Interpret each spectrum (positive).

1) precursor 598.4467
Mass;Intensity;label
81.0700;9;C6H9+
95.0855;8;C7H11+
107.0855;6;C8H11+
109.1012;7;C8H13+
121.1013;7;C9H13+
135.1170;11;C10H15+
147.1170;8;C11H15+
149.1326;9;C11H17+
161.1324;23;C12H17+
175.1483;9;C13H19+
189.1640;5;C14H21+
195.1383;6;C12H19O2+
201.1642;5;C15H21+
207.1381;6;C13H19O2+
215.1794;8;C16H23+
221.1535;6;C14H21O2+
247.1692;6;C16H23O2+
275.2004;6;C18H27O2+
321.2575;6;C24H33+
339.2681;13;C24H35O+
357.2787;100;C24H37O2+
358.2820;28;
-> C37H60NO5+; most likely C37H56O5 as [M+NH4]+. No structure assigned. RT 7.2 min.

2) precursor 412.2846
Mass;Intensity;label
57.0703;11;C4H9+
67.0546;5;C5H7+
81.0699;6;C6H9+
86.0965;21;C5H12N+
93.0699;4;C7H9+
95.0856;5;C7H11+
109.1013;4;C8H13+
121.0649;6;
123.0444;6;C7H7O2+
131.0494;10;C9H7O+
135.0443;100;C8H7O2+
136.0478;9;
145.0649;4;C10H9O+
149.0599;5;C9H9O2+
151.0754;4;
161.0597;13;C10H9O2+
175.0756;6;C11H11O2+
227.1277;4;
311.2007;5;C21H27O2+
339.1954;19;C22H27O3+ loss of C4H11N
340.1989;4;
412.2845;22;C26H38NO3+ precursor
-> Level 2: Brachystamide b | C26H37NO3 | [M+H]+ | CC(C)CNC(=O)C=CC=CCCCCCCCCC=Cc1ccc2c(c1)OCO2 Branching and double-bond position are not determined by this spectrum. Compound class: Organoheterocyclic compounds > Benzodioxoles. RT 6.6 min.

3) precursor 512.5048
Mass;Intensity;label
57.0703;10;C4H9+
60.0448;48;C2H6NO+
67.0545;13;C5H7+
69.0702;13;C5H9+
70.0655;13;C4H8N+
81.0700;30;C6H9+
83.0857;14;C6H11+
95.0856;33;C7H11+
97.1012;15;C7H13+
109.1013;17;C8H13+
123.1168;11;C9H15+
242.2478;59;C15H32NO+
243.2512;13;
252.2685;60;C17H34N+
253.2727;8;
256.2641;18;C16H34NO+
270.2792;98;C17H36NO+
271.2825;14;
288.2895;13;C17H38NO2+
494.4932;100;C32H64NO2+ loss of H2O
495.4959;43;
512.5038;11;C32H66NO3+ precursor
-> C32H66NO3+; most likely C32H65NO3 as [M+H]+. No structure assigned. Likely class: Sphingolipids. RT 7.4 min.

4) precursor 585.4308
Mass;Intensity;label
55.0548;7;C4H7+
59.0496;15;C3H7O+
67.0546;14;C5H7+
69.0703;9;C5H9+
81.0700;18;C6H9+
93.0701;11;C7H9+
95.0856;24;C7H11+
107.0858;10;C8H11+
109.1013;100;C8H13+
110.1049;8;
119.0857;22;C9H11+
131.0861;7;C10H11+
133.1017;10;C10H13+
135.1174;10;C10H15+
145.1012;14;C11H13+
147.1173;7;C11H15+
149.0599;29;C9H9O2+
157.1015;9;C12H13+
159.1171;11;C12H15+
175.1485;10;C13H19+
333.2022;11;
361.2321;17;
-> C40H57O3+; most likely C40H56O3 as [M+H]+. No structure assigned. Likely class: Prenol lipids. RT 7.1 min.
Chance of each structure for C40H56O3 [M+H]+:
  capsanthin, CC(C=CC=C(C)C=CC(=O)C1(C)CC(O)CC1(C)C)=CC=CC=C(C)C=CC=C(C)C=CC1=C(C)CC(O)CC1(C)C: 0.27
  CC(=O)CCCC(C)(C)C(=O)C=CC(C)=CC=CC(C)=CC=CC=C(C)C=CC=C(C)C=CC12OC1(C)CCCC2(C)C: 0.14
  Antheraxanthin, CC(C=CC=C(C)C=CC1=C(C)CC(O)CC1(C)C)=CC=CC=C(C)C=CC=C(C)C=CC12OC1(C)CC(O)CC2(C)C: 0.06
  not listed: 0.53

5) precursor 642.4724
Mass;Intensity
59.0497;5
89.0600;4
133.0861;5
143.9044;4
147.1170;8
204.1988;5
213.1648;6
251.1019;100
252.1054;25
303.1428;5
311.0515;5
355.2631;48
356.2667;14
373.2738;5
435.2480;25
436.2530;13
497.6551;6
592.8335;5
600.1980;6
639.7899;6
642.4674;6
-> Not annotated. RT 6.6 min.

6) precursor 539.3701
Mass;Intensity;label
57.0703;12;C4H9+
67.0545;14;C5H7+
69.0702;14;C5H9+
71.0858;14;C5H11+
79.0542;10;C6H7+
81.0700;32;C6H9+
83.0856;13;C6H11+
90.9766;12;
93.0699;14;C7H9+
95.0855;35;C7H11+
97.1011;11;C7H13+
107.0858;12;C8H11+
109.1013;15;C8H13+
117.0548;41;C5H9O3+
121.1014;15;C9H13+
123.1171;12;C9H15+
142.0266;22;C6H6O4+•
264.2686;43;
265.2718;20;
471.3804;100;
472.3851;35;
539.3724;14;C32H52NaO5+ precursor
-> Composition C32H52NaO5+; not identified further. This ion alone may not settle the call. RT 7.0 min.

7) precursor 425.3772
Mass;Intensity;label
57.0703;4;
69.0702;6;C5H9+
81.0700;11;C6H9+
83.0492;7;C5H7O+
83.0856;5;C6H11+
95.0855;12;C7H11+
97.0648;76;C6H9O+
107.0856;6;C8H11+
109.0649;71;C7H9O+
109.1013;10;C8H13+
119.0857;4;
121.1013;6;C9H13+
123.0806;7;C8H11O+
123.1170;5;C9H15+
133.1015;4;C10H13+
135.1171;5;C10H15+
149.1327;4;C11H17+
159.1169;4;
175.1484;4;
367.3357;7;C27H43+ loss of C3H6O
385.3465;100;C27H45O+ loss of C3H4
386.3498;17;
-> C30H49O+; most likely C30H48O as [M+H]+. No structure assigned. Likely class: Steroids and steroid derivatives. RT 7.2 min.

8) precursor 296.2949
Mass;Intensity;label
55.0548;24;C4H7+
57.0704;45;C4H9+
58.0292;19;C2H4NO+
67.0546;19;C5H7+
69.0702;55;C5H9+
71.0858;36;C5H11+
81.0701;39;C6H9+
83.0856;49;C6H11+
85.1013;18;C6H13+
87.0441;35;
90.9766;25;
95.0855;40;C7H11+
97.1013;50;C7H13+
109.1014;36;C8H13+
111.1170;20;C8H15+
121.1014;28;C9H13+
135.1171;33;C10H15+
149.1327;19;C11H17+
163.1484;18;
247.2417;25;C18H31+ loss of CH7NO
265.2526;20;C18H33O+ loss of CH5N
296.2948;100;C19H38NO+ precursor
-> Composition C19H38NO+; not identified further. Likely class: Fatty Acyls. RT 6.8 min.

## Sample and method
Sample origin: Homo sapiens
Instrument: Q Exactive
Study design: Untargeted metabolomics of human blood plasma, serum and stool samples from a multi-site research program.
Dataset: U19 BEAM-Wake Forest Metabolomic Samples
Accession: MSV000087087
